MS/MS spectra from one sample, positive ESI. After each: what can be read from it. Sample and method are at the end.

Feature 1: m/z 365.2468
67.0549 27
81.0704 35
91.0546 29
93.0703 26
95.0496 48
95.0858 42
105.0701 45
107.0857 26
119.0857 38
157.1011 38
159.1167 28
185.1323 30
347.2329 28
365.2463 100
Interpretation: The ion is C25H33O2+. CE 27.5.
Fragment ions: 67.0549 = C5H7+; 81.0704 = C6H9+; 91.0546 = C7H7+; 93.0703 = C7H9+; 95.0496 = C6H7O+; 95.0858 = C7H11+; 105.0701 = C8H9+; 107.0857 = C8H11+; 119.0857 = C9H11+; 157.1011 = C12H13+; 159.1167 = C12H15+; 185.1323 = C14H17+; 365.2463 = C25H33O2+ (precursor)

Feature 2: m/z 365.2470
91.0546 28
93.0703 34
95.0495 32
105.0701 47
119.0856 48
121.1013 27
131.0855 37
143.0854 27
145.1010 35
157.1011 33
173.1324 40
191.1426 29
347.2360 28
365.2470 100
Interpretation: The ion is C25H33O2+. CE 27.5.
Fragment ions: 91.0546 = C7H7+; 93.0703 = C7H9+; 95.0495 = C6H7O+; 105.0701 = C8H9+; 119.0856 = C9H11+; 121.1013 = C9H13+; 131.0855 = C10H11+; 143.0854 = C11H11+; 145.1010 = C11H13+; 157.1011 = C12H13+; 173.1324 = C13H17+; 191.1426 = C13H19O+; 347.2360 = C25H31O+ loss of H2O; 365.2470 = C25H33O2+ (precursor)

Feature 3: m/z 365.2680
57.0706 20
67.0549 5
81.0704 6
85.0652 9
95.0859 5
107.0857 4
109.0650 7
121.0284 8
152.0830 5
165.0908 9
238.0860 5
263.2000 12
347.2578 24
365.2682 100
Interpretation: Likely formula C22H36O4 ([M+H]+, ion C22H37O4+). CE 27.5.
Fragment ions: 57.0706 = C4H9+; 67.0549 = C5H7+; 81.0704 = C6H9+; 85.0652 = C5H9O+; 95.0859 = C7H11+; 107.0857 = C8H11+; 109.0650 = C7H9O+; 121.0284 = C7H5O2+; 152.0830 = C9H12O2+•; 165.0908 = C10H13O2+; 263.2000 = C17H27O2+; 347.2578 = C22H35O3+ loss of H2O; 365.2682 = C22H37O4+ (precursor)

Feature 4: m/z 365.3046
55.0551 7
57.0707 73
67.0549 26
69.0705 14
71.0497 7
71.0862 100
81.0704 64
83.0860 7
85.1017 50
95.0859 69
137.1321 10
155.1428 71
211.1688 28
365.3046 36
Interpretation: The ion is C23H41O3+. CE 27.5.
Fragment ions: 55.0551 = C4H7+; 57.0707 = C4H9+; 67.0549 = C5H7+; 69.0705 = C5H9+; 71.0497 = C4H7O+; 71.0862 = C5H11+; 81.0704 = C6H9+; 83.0860 = C6H11+; 85.1017 = C6H13+; 95.0859 = C7H11+; 137.1321 = C10H17+; 155.1428 = C10H19O+; 211.1688 = C13H23O2+; 365.3046 = C23H41O3+ (precursor)

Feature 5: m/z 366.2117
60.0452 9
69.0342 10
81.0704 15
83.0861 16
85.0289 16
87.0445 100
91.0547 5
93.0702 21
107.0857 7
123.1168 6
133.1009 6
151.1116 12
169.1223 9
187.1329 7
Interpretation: Likely formula C16H28O8 ([M+NH4]+, ion C16H32NO8+). CE 27.5.
Fragment ions: 69.0342 = C4H5O+; 81.0704 = C6H9+; 83.0861 = C6H11+; 85.0289 = C4H5O2+; 87.0445 = C4H7O2+; 91.0547 = C7H7+; 93.0702 = C7H9+; 107.0857 = C8H11+; 123.1168 = C9H15+; 133.1009 = C10H13+; 151.1116 = C10H15O+; 169.1223 = C10H17O2+; 187.1329 = C10H19O3+

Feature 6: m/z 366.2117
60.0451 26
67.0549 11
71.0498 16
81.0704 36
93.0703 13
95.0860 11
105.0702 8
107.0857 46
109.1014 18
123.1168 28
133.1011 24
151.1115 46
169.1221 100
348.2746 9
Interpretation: The ion is C16H32NO8+. CE 27.5.
Fragment ions: 67.0549 = C5H7+; 71.0498 = C4H7O+; 81.0704 = C6H9+; 93.0703 = C7H9+; 95.0860 = C7H11+; 105.0702 = C8H9+; 107.0857 = C8H11+; 109.1014 = C8H13+; 123.1168 = C9H15+; 133.1011 = C10H13+; 151.1115 = C10H15O+; 169.1221 = C10H17O2+

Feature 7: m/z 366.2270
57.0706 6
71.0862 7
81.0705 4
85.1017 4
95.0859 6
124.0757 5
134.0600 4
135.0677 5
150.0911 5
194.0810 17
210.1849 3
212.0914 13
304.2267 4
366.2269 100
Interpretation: Likely formula C20H31NO5 ([M+H]+, ion C20H32NO5+). CE 27.5.
Fragment ions: 57.0706 = C4H9+; 71.0862 = C5H11+; 81.0705 = C6H9+; 85.1017 = C6H13+; 95.0859 = C7H11+; 124.0757 = C7H10NO+; 134.0600 = C8H8NO+; 135.0677 = C8H9NO+•; 150.0911 = C9H12NO+; 194.0810 = C10H12NO3+; 210.1849 = C13H24NO+; 212.0914 = C10H14NO4+; 304.2267 = C19H30NO2+ loss of CH2O3; 366.2269 = C20H32NO5+ (precursor)

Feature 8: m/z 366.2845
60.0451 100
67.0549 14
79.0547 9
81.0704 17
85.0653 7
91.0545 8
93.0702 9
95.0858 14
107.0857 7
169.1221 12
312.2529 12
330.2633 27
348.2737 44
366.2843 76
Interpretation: Likely formula C18H39NO6 ([M+H]+, ion C18H40NO6+). CE 27.5.
Fragment ions: 60.0451 = C2H6NO+; 67.0549 = C5H7+; 79.0547 = C6H7+; 81.0704 = C6H9+; 85.0653 = C5H9O+; 91.0545 = C7H7+; 93.0702 = C7H9+; 95.0858 = C7H11+; 107.0857 = C8H11+; 169.1221 = C10H17O2+; 312.2529 = C18H34NO3+ loss of 3 H2O; 330.2633 = C18H36NO4+ loss of 2 H2O; 348.2737 = C18H38NO5+ loss of H2O; 366.2843 = C18H40NO6+ (precursor)

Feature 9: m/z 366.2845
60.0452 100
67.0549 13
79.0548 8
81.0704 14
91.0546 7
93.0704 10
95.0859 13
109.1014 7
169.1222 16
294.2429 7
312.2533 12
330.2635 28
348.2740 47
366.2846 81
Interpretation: Likely formula C18H39NO6 ([M+H]+, ion C18H40NO6+). CE 27.5.
Fragment ions: 60.0452 = C2H6NO+; 67.0549 = C5H7+; 79.0548 = C6H7+; 81.0704 = C6H9+; 91.0546 = C7H7+; 93.0704 = C7H9+; 95.0859 = C7H11+; 109.1014 = C8H13+; 169.1222 = C10H17O2+; 294.2429 = C18H32NO2+ loss of H8O4; 312.2533 = C18H34NO3+ loss of 3 H2O; 330.2635 = C18H36NO4+ loss of 2 H2O; 348.2740 = C18H38NO5+ loss of H2O; 366.2846 = C18H40NO6+ (precursor)

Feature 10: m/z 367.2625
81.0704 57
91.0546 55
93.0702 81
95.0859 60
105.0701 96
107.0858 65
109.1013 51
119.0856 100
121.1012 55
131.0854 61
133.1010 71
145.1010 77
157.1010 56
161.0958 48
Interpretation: The ion is C25H35O2+. Class: Prenol lipids. CE 27.5.
Fragment ions: 81.0704 = C6H9+; 91.0546 = C7H7+; 93.0702 = C7H9+; 95.0859 = C7H11+; 105.0701 = C8H9+; 107.0858 = C8H11+; 109.1013 = C8H13+; 119.0856 = C9H11+; 121.1012 = C9H13+; 131.0854 = C10H11+; 133.1010 = C10H13+; 145.1010 = C11H13+; 157.1010 = C12H13+; 161.0958 = C11H13O+

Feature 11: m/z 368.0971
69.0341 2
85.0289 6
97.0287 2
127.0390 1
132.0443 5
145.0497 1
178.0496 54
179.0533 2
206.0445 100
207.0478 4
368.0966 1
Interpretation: The ion is C16H18NO9+. CE 27.5.
Fragment ions: 85.0289 = C4H5O2+; 132.0443 = C8H6NO+; 178.0496 = C9H8NO3+; 206.0445 = C10H8NO4+; 368.0966 = C16H18NO9+ (precursor)

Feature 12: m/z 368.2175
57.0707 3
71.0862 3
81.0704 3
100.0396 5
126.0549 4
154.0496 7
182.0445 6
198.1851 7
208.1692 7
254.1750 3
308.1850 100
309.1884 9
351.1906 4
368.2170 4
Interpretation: Ion formula probably C18H30N3O5+. CE 27.5.
Fragment ions: 100.0396 = C4H6NO2+; 126.0549 = C6H8NO2+; 154.0496 = C7H8NO3+; 182.0445 = C8H8NO4+; 198.1851 = C12H24NO+; 208.1692 = C13H22NO+; 308.1850 = C17H26NO4+ loss of CH4N2O; 368.2170 = C18H30N3O5+ (precursor)

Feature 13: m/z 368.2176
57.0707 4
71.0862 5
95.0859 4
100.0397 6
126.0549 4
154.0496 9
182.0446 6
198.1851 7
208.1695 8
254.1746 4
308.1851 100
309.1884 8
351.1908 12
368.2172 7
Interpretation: Ion formula probably C18H30N3O5+. CE 27.5.
Fragment ions: 71.0862 = C5H11+; 100.0397 = C4H6NO2+; 126.0549 = C6H8NO2+; 154.0496 = C7H8NO3+; 182.0446 = C8H8NO4+; 198.1851 = C12H24NO+; 208.1695 = C13H22NO+; 308.1851 = C17H26NO4+ loss of CH4N2O; 351.1908 = C18H27N2O5+ loss of NH3; 368.2172 = C18H30N3O5+ (precursor)

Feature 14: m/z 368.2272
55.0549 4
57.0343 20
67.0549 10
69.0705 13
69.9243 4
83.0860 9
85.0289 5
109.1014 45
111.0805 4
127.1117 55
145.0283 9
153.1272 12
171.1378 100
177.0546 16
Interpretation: Likely formula C16H30O8 ([M+NH4]+, ion C16H34NO8+). CE 27.5.
Fragment ions: 55.0549 = C4H7+; 57.0343 = C3H5O+; 67.0549 = C5H7+; 69.0705 = C5H9+; 83.0860 = C6H11+; 85.0289 = C4H5O2+; 109.1014 = C8H13+; 111.0805 = C7H11O+; 127.1117 = C8H15O+; 145.0283 = C9H5O2+; 153.1272 = C10H17O+; 171.1378 = C10H19O2+; 177.0546 = C10H9O3+

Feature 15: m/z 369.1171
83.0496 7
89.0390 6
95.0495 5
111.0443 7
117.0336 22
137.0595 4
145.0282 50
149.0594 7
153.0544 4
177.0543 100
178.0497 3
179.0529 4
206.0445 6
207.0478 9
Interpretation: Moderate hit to 4-Feruloylquinic acid, COc1cc(C=CC(=O)OC2C(O)CC(O)(C(=O)O)CC2O)ccc1O; C17H20O9 as [M+H]+. The formula is firmer than the structure. The isomer 3-O-Feruloylquinic acid (COc1cc(C=CC(=O)OC2CC(O)(C(=O)O)CC(O)C2O)ccc1O) fits about as well. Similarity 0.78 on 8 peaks. CE 27.5.
Fragment ions: 89.0390 = C7H5+; 117.0336 = C8H5O+; 145.0282 = C9H5O2+; 149.0594 = C9H9O2+; 177.0543 = C10H9O3+

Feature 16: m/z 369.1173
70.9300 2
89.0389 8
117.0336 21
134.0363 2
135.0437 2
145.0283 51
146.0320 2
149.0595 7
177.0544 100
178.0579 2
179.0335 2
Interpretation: Neutral formula C17H20O9 ([M+H]+); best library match 4-Feruloylquinic acid, SMILES O(C)c1cc(C=CC(=O)OC2C(O)CC(O)(C(=O)O)CC2O)ccc1O. Could also be 3-O-Feruloylquinic acid (COc1cc(C=CC(=O)OC2CC(O)(C(=O)O)CC(O)C2O)ccc1O). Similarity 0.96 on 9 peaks. CE 27.5.
Fragment ions: 89.0389 = C7H5+; 117.0336 = C8H5O+; 135.0437 = C8H7O2+; 145.0283 = C9H5O2+; 149.0595 = C9H9O2+; 177.0544 = C10H9O3+

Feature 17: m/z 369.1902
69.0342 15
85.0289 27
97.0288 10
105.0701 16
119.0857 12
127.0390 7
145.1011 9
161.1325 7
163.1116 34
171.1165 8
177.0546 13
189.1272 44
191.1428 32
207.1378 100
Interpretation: The ion is C19H29O7+. CE 27.5.
Fragment ions: 69.0342 = C4H5O+; 85.0289 = C4H5O2+; 97.0288 = C5H5O2+; 105.0701 = C8H9+; 119.0857 = C9H11+; 127.0390 = C6H7O3+; 145.1011 = C11H13+; 161.1325 = C12H17+; 163.1116 = C11H15O+; 171.1165 = C13H15+; 177.0546 = C10H9O3+; 189.1272 = C13H17O+; 191.1428 = C13H19O+; 207.1378 = C13H19O2+

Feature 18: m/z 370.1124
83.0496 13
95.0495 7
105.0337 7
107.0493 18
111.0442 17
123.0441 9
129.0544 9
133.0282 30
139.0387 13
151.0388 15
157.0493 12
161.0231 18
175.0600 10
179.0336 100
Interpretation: The ion is C16H20NO9+. CE 27.5.
Fragment ions: 83.0496 = C5H7O+; 95.0495 = C6H7O+; 105.0337 = C7H5O+; 107.0493 = C7H7O+; 111.0442 = C6H7O2+; 123.0441 = C7H7O2+; 129.0544 = C6H9O3+; 133.0282 = C8H5O2+; 139.0387 = C7H7O3+; 151.0388 = C8H7O3+; 157.0493 = C7H9O4+; 161.0231 = C9H5O3+; 175.0600 = C7H11O5+; 179.0336 = C9H7O4+

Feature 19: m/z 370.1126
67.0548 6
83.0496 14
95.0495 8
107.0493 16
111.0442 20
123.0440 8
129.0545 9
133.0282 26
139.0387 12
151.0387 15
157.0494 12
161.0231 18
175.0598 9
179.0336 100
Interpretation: The ion is C16H20NO9+. CE 27.5.
Fragment ions: 67.0548 = C5H7+; 83.0496 = C5H7O+; 95.0495 = C6H7O+; 107.0493 = C7H7O+; 111.0442 = C6H7O2+; 123.0440 = C7H7O2+; 129.0545 = C6H9O3+; 133.0282 = C8H5O2+; 139.0387 = C7H7O3+; 151.0387 = C8H7O3+; 157.0494 = C7H9O4+; 161.0231 = C9H5O3+; 175.0598 = C7H11O5+; 179.0336 = C9H7O4+

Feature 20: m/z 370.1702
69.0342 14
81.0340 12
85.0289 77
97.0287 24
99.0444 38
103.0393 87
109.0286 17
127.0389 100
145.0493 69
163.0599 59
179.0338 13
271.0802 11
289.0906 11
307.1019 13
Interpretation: Likely formula C14H24O10 ([M+NH4]+, ion C14H28NO10+). Class: Saccharolipids. CE 27.5.
Ranked candidates for C14H24O10 [M+NH4]+: CCOC1OC(COC(=O)CC(C)(O)CC(=O)O)C(O)C(O)C1O 23%; CCOC1OC(CO)C(OC(=O)CC(C)(O)CC(=O)O)C(O)C1O 7%; other 70%
Fragment ions: 69.0342 = C4H5O+; 81.0340 = C5H5O+; 85.0289 = C4H5O2+; 97.0287 = C5H5O2+; 99.0444 = C5H7O2+; 103.0393 = C4H7O3+; 109.0286 = C6H5O2+; 127.0389 = C6H7O3+; 145.0493 = C6H9O4+; 163.0599 = C6H11O5+; 179.0338 = C9H7O4+; 307.1019 = C12H19O9+ loss of C2H9NO

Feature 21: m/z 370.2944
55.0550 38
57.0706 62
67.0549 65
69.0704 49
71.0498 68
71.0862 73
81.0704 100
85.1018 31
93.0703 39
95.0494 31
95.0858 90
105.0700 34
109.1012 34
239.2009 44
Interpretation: The ion is C21H40NO4+. CE 27.5.
Fragment ions: 55.0550 = C4H7+; 57.0706 = C4H9+; 67.0549 = C5H7+; 69.0704 = C5H9+; 71.0498 = C4H7O+; 71.0862 = C5H11+; 81.0704 = C6H9+; 85.1018 = C6H13+; 93.0703 = C7H9+; 95.0494 = C6H7O+; 95.0858 = C7H11+; 105.0700 = C8H9+; 109.1012 = C8H13+; 239.2009 = C15H27O2+

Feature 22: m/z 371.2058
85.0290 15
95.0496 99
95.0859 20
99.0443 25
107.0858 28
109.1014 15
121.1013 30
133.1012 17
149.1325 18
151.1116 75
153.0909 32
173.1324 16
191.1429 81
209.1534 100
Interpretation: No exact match. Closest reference: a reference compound, CC(=O)CCC1=C(C)C(OC2OC(CO)C(O)C(O)C2O)C(O)CC1(C)C ([M+H]+ 389.2170), shifted by -18.0106 (-H2O). Ion formula C19H31O7+. The formula is firmer than the structure. CE 27.5.
Fragment ions: 85.0290 = C4H5O2+; 95.0859 = C7H11+; 107.0858 = C8H11+; 109.1014 = C8H13+; 121.1013 = C9H13+; 133.1012 = C10H13+; 149.1325 = C11H17+; 151.1116 = C10H15O+; 153.0909 = C9H13O2+; 173.1324 = C13H17+; 191.1429 = C13H19O+; 209.1534 = C13H21O2+

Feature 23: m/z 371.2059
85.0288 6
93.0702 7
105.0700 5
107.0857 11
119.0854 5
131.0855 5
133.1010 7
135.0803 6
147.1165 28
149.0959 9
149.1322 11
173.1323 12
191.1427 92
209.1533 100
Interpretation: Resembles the [M+H]+ spectrum of 3,5,5-Trimethyl-4-[3-(beta-D-glucopyranosyloxy)butyl]-2-cyclohexene-1-one (CC1=CC(=O)CC(C)(C)C1CCC(C)OC1OC(CO)C(O)C(O)C1O, m/z 373.2221); the precursor differs by -H2. So [M+H]+ of C19H30O7. The scaffold is a hypothesis. CE 27.5.
Fragment ions: 85.0288 = C4H5O2+; 93.0702 = C7H9+; 105.0700 = C8H9+; 107.0857 = C8H11+; 119.0854 = C9H11+; 131.0855 = C10H11+; 133.1010 = C10H13+; 135.0803 = C9H11O+; 147.1165 = C11H15+; 149.0959 = C10H13O+; 149.1322 = C11H17+; 173.1323 = C13H17+; 191.1427 = C13H19O+; 209.1533 = C13H21O2+

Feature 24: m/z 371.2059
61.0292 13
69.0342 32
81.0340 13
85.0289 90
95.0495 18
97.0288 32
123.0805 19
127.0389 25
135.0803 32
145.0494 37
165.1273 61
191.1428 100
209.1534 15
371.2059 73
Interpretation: The ion is C19H31O7+. CE 27.5.
Fragment ions: 61.0292 = C2H5O2+; 69.0342 = C4H5O+; 81.0340 = C5H5O+; 85.0289 = C4H5O2+; 95.0495 = C6H7O+; 97.0288 = C5H5O2+; 123.0805 = C8H11O+; 127.0389 = C6H7O3+; 135.0803 = C9H11O+; 145.0494 = C6H9O4+; 165.1273 = C11H17O+; 191.1428 = C13H19O+; 209.1534 = C13H21O2+; 371.2059 = C19H31O7+ (precursor)

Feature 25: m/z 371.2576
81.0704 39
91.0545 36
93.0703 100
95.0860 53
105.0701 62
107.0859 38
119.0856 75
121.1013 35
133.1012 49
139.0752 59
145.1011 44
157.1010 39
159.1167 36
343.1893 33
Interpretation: The ion is C24H35O3+. CE 27.5.
Fragment ions: 81.0704 = C6H9+; 91.0545 = C7H7+; 93.0703 = C7H9+; 95.0860 = C7H11+; 105.0701 = C8H9+; 107.0859 = C8H11+; 119.0856 = C9H11+; 121.1013 = C9H13+; 133.1012 = C10H13+; 139.0752 = C8H11O2+; 145.1011 = C11H13+; 157.1010 = C12H13+; 159.1167 = C12H15+

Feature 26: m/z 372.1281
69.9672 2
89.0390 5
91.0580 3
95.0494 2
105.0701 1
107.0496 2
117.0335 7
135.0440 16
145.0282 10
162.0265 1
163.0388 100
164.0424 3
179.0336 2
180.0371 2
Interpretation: Likely formula C16H18O9 ([M+NH4]+, ion C16H22NO9+). Class: Cinnamic acids and derivatives. CE 27.5.
Ranked candidates for C16H18O9 [M+NH4]+: Chlorogenic Acid, O=C(C=Cc1ccc(O)c(O)c1)OC1CC(O)(C(=O)O)CC(O)C1O 10%; other 90%
Fragment ions: 89.0390 = C7H5+; 117.0335 = C8H5O+; 135.0440 = C8H7O2+; 145.0282 = C9H5O2+; 163.0388 = C9H7O3+

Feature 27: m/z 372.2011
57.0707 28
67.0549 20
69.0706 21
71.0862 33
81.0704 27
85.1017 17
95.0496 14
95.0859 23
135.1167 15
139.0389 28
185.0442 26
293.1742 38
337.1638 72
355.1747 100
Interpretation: Ion formula probably C18H30NO7+. CE 27.5.
Fragment ions: 57.0707 = C4H9+; 67.0549 = C5H7+; 69.0706 = C5H9+; 71.0862 = C5H11+; 81.0704 = C6H9+; 85.1017 = C6H13+; 95.0496 = C6H7O+; 95.0859 = C7H11+; 135.1167 = C10H15+; 139.0389 = C7H7O3+; 185.0442 = C8H9O5+; 293.1742 = C17H25O4+ loss of CH5NO3; 337.1638 = C18H25O6+ loss of H2O + NH3; 355.1747 = C18H27O7+ loss of NH3

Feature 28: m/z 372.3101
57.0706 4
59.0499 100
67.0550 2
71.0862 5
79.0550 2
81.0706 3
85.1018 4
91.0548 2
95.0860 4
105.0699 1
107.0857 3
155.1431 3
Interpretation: The ion is C21H42NO4+. CE 27.5.
Fragment ions: 59.0499 = C3H7O+; 71.0862 = C5H11+; 95.0860 = C7H11+

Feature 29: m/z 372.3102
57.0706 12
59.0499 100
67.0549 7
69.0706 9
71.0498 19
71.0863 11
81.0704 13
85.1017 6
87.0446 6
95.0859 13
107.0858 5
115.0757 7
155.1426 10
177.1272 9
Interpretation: The ion is C21H42NO4+. CE 27.5.
Fragment ions: 57.0706 = C4H9+; 59.0499 = C3H7O+; 67.0549 = C5H7+; 69.0706 = C5H9+; 71.0498 = C4H7O+; 71.0863 = C5H11+; 81.0704 = C6H9+; 85.1017 = C6H13+; 87.0446 = C4H7O2+; 95.0859 = C7H11+; 107.0858 = C8H11+; 115.0757 = C6H11O2+; 155.1426 = C10H19O+; 177.1272 = C12H17O+

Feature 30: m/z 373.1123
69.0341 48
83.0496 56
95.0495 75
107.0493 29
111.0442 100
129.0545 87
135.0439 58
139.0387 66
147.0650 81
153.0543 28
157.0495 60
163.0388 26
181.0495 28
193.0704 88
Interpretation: Likely formula C16H20O10 ([M+H]+, ion C16H21O10+). Class: Organooxygen compounds. CE 27.5.
Fragment ions: 69.0341 = C4H5O+; 83.0496 = C5H7O+; 95.0495 = C6H7O+; 107.0493 = C7H7O+; 111.0442 = C6H7O2+; 129.0545 = C6H9O3+; 135.0439 = C8H7O2+; 139.0387 = C7H7O3+; 147.0650 = C6H11O4+; 153.0543 = C8H9O3+; 157.0495 = C7H9O4+; 163.0388 = C9H7O3+; 181.0495 = C9H9O4+; 193.0704 = C7H13O6+

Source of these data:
Organism listed for the study: Houttuynia cordata
Instrument: Q Exactive
Dataset: Reference metabolome of Houttuynia cordata, several tissues, redundant spectra removed
